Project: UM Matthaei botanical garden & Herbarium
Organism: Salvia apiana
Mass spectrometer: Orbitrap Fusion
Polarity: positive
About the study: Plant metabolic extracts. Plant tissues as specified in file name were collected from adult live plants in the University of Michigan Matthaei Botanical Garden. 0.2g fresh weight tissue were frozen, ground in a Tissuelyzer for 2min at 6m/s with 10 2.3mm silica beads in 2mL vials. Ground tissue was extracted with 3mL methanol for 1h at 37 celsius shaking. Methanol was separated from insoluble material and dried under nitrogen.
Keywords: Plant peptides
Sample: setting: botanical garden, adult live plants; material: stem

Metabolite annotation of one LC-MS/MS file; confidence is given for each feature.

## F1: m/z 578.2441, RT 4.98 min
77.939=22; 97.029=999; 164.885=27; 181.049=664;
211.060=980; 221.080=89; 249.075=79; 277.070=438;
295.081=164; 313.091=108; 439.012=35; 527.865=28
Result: Ion C25H40NO14+, likely [M+NH4]+ of C25H36O14; structure open. Class: Tannins. Estimated probability 0.96.
Annotated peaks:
- 97.029: C5H5O2+
- 181.049: C9H9O4+
- 211.060: C10H11O5+
- 221.080: C12H13O4+
- 249.075: C13H13O5+
- 277.070: C14H13O6+
- 295.081: C14H15O7+
- 313.091: C14H17O8+
Ranked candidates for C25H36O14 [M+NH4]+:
- COc1cc(C(=O)OCC2(O)COC(OCC3OC(OCC=C(C)C)C(O)C(O)C3O)C2O)cc(OC)c1O (in silico), p=11%
- not listed, p=89%

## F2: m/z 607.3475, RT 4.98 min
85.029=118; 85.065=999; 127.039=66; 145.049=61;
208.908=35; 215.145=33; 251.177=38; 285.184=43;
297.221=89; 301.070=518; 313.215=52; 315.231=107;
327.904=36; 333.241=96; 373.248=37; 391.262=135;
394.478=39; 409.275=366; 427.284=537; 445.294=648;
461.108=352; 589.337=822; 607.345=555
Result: Ion formula C33H51O10+; adduct and structure open. Class: Steroids and steroid derivatives. Estimated probability 0.99.
Annotated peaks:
- 85.029: C4H5O2+
- 85.065: C5H9O+
- 127.039: C6H7O3+
- 145.049: C6H9O4+
- 285.184: C19H25O2+
- 297.221: C21H29O+
- 301.070: C16H13O6+
- 313.215: C21H29O2+
- 315.231: C21H31O2+
- 333.241: C21H33O3+
- 409.275: C27H37O3+ (C6H14O7 lost)
- 427.284: C27H39O4+ (C6H12O6 lost)
- 445.294: C27H41O5+ (C6H10O5 lost)
- 589.337: C33H49O9+ (H2O lost)
- 607.345: C33H51O10+ precursor

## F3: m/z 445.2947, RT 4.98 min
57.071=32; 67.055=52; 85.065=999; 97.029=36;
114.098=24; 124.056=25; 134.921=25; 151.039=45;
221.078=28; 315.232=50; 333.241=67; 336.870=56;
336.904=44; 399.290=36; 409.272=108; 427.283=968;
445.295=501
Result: Ion formula C27H41O5+; adduct and structure open. Estimated probability 0.97.
Annotated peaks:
- 67.055: C5H7+
- 85.065: C5H9O+
- 151.039: C8H7O3+
- 315.232: C21H31O2+ (C6H10O3 lost)
- 333.241: C21H33O3+ (C6H8O2 lost)
- 409.272: C27H37O3+ (2 H2O lost)
- 427.283: C27H39O4+ (H2O lost)
- 445.295: C27H41O5+ precursor

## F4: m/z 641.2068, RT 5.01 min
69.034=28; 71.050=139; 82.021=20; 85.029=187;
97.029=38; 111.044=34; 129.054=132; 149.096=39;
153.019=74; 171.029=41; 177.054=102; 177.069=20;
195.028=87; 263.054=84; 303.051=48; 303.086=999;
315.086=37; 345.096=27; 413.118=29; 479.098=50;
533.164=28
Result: Ion C29H37O16+, likely [M+H]+ of C29H36O16; structure open. Class: Flavonoids. Estimated probability 0.99.
Annotated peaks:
- 71.050: C4H7O+
- 85.029: C4H5O2+
- 129.054: C6H9O3+
- 153.019: C7H5O4+
- 171.029: C7H7O5+
- 177.054: C10H9O3+
- 195.028: C9H7O5+
- 263.054: C13H11O6+
- 303.051: C15H11O7+
- 303.086: C16H15O6+

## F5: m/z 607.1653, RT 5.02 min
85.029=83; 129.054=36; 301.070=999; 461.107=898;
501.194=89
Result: Ion C28H31O15+, likely [M+H]+ of C28H30O15; structure open. Estimated probability 0.98.
Annotated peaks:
- 85.029: C4H5O2+
- 301.070: C16H13O6+
- 461.107: C22H21O11+ (C6H10O4 lost)

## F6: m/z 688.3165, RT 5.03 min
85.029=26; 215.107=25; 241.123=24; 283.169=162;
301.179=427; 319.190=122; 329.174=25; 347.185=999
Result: Ion C32H50NO15+, likely [M+NH4]+ of C32H46O15; structure open. Class: Prenol lipids. Estimated probability 0.94.
Annotated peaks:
- 283.169: C19H23O2+
- 301.179: C19H25O3+
- 319.190: C19H27O4+
- 347.185: C20H27O5+

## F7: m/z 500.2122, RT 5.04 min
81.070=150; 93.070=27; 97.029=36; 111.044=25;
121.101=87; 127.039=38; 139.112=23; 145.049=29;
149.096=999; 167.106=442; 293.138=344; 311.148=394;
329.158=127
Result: Ion C23H34NO11+, likely [M+NH4]+ of C23H30O11; structure open. Class: Saccharolipids. Estimated probability 1.00.
Annotated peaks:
- 81.070: C6H9+
- 121.101: C9H13+
- 149.096: C10H13O+
- 167.106: C10H15O2+
- 293.138: C16H21O5+
- 311.148: C16H23O6+ (C7H11NO5 lost)
- 329.158: C16H25O7+ (C7H9NO4 lost)

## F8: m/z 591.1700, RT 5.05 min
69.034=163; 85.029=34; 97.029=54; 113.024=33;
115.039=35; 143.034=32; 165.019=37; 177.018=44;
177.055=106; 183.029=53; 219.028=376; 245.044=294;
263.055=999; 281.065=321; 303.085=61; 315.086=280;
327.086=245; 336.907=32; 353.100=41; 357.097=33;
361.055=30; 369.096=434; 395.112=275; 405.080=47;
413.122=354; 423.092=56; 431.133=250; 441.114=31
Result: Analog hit: Hesperidin | COc1ccc(C2CC(=O)c3c(O)cc(OC4OC(COC5OC(C)C(O)C(O)C5O)C(O)C(O)C4O)cc3O2)cc1O | [M+H-H2O]+ | delta -2.0157 | -H2. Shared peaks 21, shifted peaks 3. Ion formula C28H31O14+. The formula is firmer than the structure.
Annotated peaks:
- 69.034: C4H5O+
- 85.029: C4H5O2+
- 165.019: C8H5O4+
- 177.018: C9H5O4+
- 177.055: C10H9O3+
- 183.029: C8H7O5+
- 219.028: C11H7O5+
- 245.044: C13H9O5+
- 263.055: C13H11O6+
- 281.065: C13H13O7+
- 303.085: C16H15O6+
- 315.086: C17H15O6+
- 327.086: C18H15O6+
- 369.096: C20H17O7+
- 395.112: C22H19O7+ (C6H12O7 lost)
- 405.080: C19H17O10+ (C9H14O4 lost)
- 413.122: C22H21O8+ (C6H10O6 lost)
- 423.092: C19H19O11+ (C9H12O3 lost)
- 431.133: C22H23O9+ (C6H8O5 lost)

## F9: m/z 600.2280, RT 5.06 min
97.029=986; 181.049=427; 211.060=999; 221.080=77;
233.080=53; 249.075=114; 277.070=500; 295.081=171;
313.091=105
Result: Ion C27H38NO14+, likely [M+NH4]+ of C27H34O14; structure open. Class: Tannins. Estimated probability 0.99.
Annotated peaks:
- 97.029: C5H5O2+
- 181.049: C9H9O4+
- 211.060: C10H11O5+
- 221.080: C12H13O4+
- 233.080: C13H13O4+
- 249.075: C13H13O5+
- 277.070: C14H13O6+
- 295.081: C14H15O7+
- 313.091: C14H17O8+
Ranked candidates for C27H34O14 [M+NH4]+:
- COc1cc(C(=O)OCC2(O)COC(OC3C(OCc4ccccc4)OC(CO)C(O)C3O)C2O)cc(OC)c1O, p=18%
- not listed, p=82%

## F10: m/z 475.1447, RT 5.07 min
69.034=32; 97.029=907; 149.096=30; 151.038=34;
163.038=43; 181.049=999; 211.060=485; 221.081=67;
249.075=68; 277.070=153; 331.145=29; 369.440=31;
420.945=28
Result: Ion formula C20H27O13+; adduct and structure open. Class: Tannins. Estimated probability 0.98.
Annotated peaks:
- 97.029: C5H5O2+
- 163.038: C9H7O3+
- 181.049: C9H9O4+
- 211.060: C10H11O5+
- 221.081: C12H13O4+
- 249.075: C13H13O5+
- 277.070: C14H13O6+ (C6H14O7 lost)

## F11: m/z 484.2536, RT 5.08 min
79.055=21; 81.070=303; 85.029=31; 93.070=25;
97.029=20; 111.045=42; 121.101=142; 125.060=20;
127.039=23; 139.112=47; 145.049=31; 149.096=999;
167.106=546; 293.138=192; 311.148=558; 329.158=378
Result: Ion C24H38NO9+, likely [M+NH4]+ of C24H34O9; structure open. Class: Saccharolipids. Estimated probability 0.99.
Annotated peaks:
- 81.070: C6H9+
- 111.045: C6H7O2+
- 121.101: C9H13+
- 139.112: C9H15O+
- 149.096: C10H13O+
- 167.106: C10H15O2+
- 293.138: C16H21O5+ (C8H17NO4 lost)
- 311.148: C16H23O6+ (C8H15NO3 lost)
- 329.158: C16H25O7+ (C8H13NO2 lost)

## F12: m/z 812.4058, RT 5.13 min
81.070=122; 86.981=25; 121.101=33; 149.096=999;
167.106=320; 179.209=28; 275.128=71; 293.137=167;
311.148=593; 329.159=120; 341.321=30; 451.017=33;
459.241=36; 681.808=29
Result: Unassigned.

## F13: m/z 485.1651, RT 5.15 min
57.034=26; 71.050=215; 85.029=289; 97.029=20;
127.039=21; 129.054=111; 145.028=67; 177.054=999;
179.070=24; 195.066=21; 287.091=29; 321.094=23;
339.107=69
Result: Ion formula C22H29O12+; adduct and structure open. Estimated probability 0.99.
Annotated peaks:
- 71.050: C4H7O+
- 85.029: C4H5O2+
- 129.054: C6H9O3+
- 145.028: C9H5O2+
- 177.054: C10H9O3+
- 339.107: C16H19O8+ (C6H10O4 lost)

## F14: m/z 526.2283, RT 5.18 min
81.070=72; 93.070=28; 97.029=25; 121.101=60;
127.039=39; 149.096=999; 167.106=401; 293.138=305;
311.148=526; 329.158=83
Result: Ion C25H36NO11+, likely [M+NH4]+ of C25H32O11; structure open. Estimated probability 0.99.
Annotated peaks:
- 81.070: C6H9+
- 121.101: C9H13+
- 149.096: C10H13O+
- 167.106: C10H15O2+
- 293.138: C16H21O5+
- 311.148: C16H23O6+
- 329.158: C16H25O7+ (C9H11NO4 lost)

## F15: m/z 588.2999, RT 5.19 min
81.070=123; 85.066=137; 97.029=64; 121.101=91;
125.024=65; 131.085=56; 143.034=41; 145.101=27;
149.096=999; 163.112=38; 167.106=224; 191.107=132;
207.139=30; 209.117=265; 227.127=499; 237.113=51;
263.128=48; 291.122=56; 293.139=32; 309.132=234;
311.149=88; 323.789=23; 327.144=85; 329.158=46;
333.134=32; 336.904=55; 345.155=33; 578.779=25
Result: Ion C28H46NO12+, likely [M+NH4]+ of C28H42O12; structure open. Estimated probability 0.96.
Annotated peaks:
- 81.070: C6H9+
- 85.066: C5H9O+
- 97.029: C5H5O2+
- 121.101: C9H13+
- 125.024: C6H5O3+
- 131.085: C10H11+
- 143.034: C6H7O4+
- 149.096: C10H13O+
- 167.106: C10H15O2+
- 191.107: C12H15O2+
- 209.117: C12H17O3+
- 227.127: C12H19O4+
- 237.113: C13H17O4+
- 263.128: C15H19O4+
- 291.122: C16H19O5+
- 309.132: C16H21O6+
- 311.149: C16H23O6+
- 327.144: C16H23O7+
- 329.158: C16H25O7+

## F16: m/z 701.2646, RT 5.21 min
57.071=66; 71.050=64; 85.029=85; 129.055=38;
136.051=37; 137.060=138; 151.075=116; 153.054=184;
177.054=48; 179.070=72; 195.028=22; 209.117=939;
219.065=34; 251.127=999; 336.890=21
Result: Ion formula C32H45O17+; adduct and structure open. Another ion of the same compound would help confirm this. Estimated probability 0.93.
Annotated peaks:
- 57.071: C4H9+
- 71.050: C4H7O+
- 85.029: C4H5O2+
- 137.060: C8H9O2+
- 151.075: C9H11O2+
- 153.054: C8H9O3+
- 177.054: C10H9O3+
- 179.070: C10H11O3+
- 209.117: C12H17O3+
- 251.127: C14H19O4+

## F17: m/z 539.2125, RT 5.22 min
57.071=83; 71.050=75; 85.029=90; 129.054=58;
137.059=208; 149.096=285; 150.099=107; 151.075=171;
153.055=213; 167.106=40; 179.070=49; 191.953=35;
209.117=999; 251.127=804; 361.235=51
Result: Ion formula probably C26H35O12+. Estimated probability 0.70.
Annotated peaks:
- 57.071: C4H9+
- 71.050: C4H7O+
- 85.029: C4H5O2+
- 129.054: C6H9O3+
- 137.059: C8H9O2+
- 149.096: C10H13O+
- 151.075: C9H11O2+
- 153.055: C8H9O3+
- 167.106: C10H15O2+
- 179.070: C10H11O3+
- 209.117: C12H17O3+
- 251.127: C14H19O4+
- 361.235: C22H33O4+ (C4H2O8 lost)

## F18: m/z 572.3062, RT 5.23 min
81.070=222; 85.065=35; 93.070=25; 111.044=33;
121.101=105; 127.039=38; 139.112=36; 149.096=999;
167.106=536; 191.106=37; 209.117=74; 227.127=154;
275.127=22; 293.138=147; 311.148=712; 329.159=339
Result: Ion C28H46NO11+, likely [M+NH4]+ of C28H42O11; structure open. Class: Saccharolipids. Estimated probability 0.99.
Annotated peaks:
- 81.070: C6H9+
- 121.101: C9H13+
- 149.096: C10H13O+
- 167.106: C10H15O2+
- 209.117: C12H17O3+
- 227.127: C12H19O4+
- 293.138: C16H21O5+
- 311.148: C16H23O6+
- 329.159: C16H25O7+
Ranked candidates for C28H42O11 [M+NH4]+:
- CC(C)(O)C1CC=C(C(=O)OCC2OC(OCCC=CCC3C(=O)CCC3CC(=O)O)C(O)C(O)C2O)CC1, p=44%
- not listed, p=56%

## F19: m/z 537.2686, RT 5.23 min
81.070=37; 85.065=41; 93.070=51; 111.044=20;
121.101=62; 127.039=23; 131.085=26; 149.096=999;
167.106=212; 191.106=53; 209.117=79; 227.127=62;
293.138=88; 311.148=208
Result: Ion formula C28H41O10+; adduct and structure open. Estimated probability 0.94.
Annotated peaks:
- 85.065: C5H9O+
- 93.070: C7H9+
- 121.101: C9H13+
- 149.096: C10H13O+
- 167.106: C10H15O2+
- 191.106: C12H15O2+
- 209.117: C12H17O3+
- 227.127: C12H19O4+
- 293.138: C16H21O5+
- 311.148: C16H23O6+

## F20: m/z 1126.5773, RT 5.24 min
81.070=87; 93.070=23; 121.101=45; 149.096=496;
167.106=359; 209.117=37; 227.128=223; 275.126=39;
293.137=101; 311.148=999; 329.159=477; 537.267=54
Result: Ion C56H88NO22+, likely [2M+NH4]+ of C28H42O11; structure open. Class: Saccharolipids. Another ion of the same compound would help confirm this. Estimated probability 0.92.
Annotated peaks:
- 81.070: C6H9+
- 121.101: C9H13+
- 149.096: C10H13O+
- 167.106: C10H15O2+
- 227.128: C12H19O4+
- 293.137: C16H21O5+
- 311.148: C16H23O6+
- 329.159: C16H25O7+
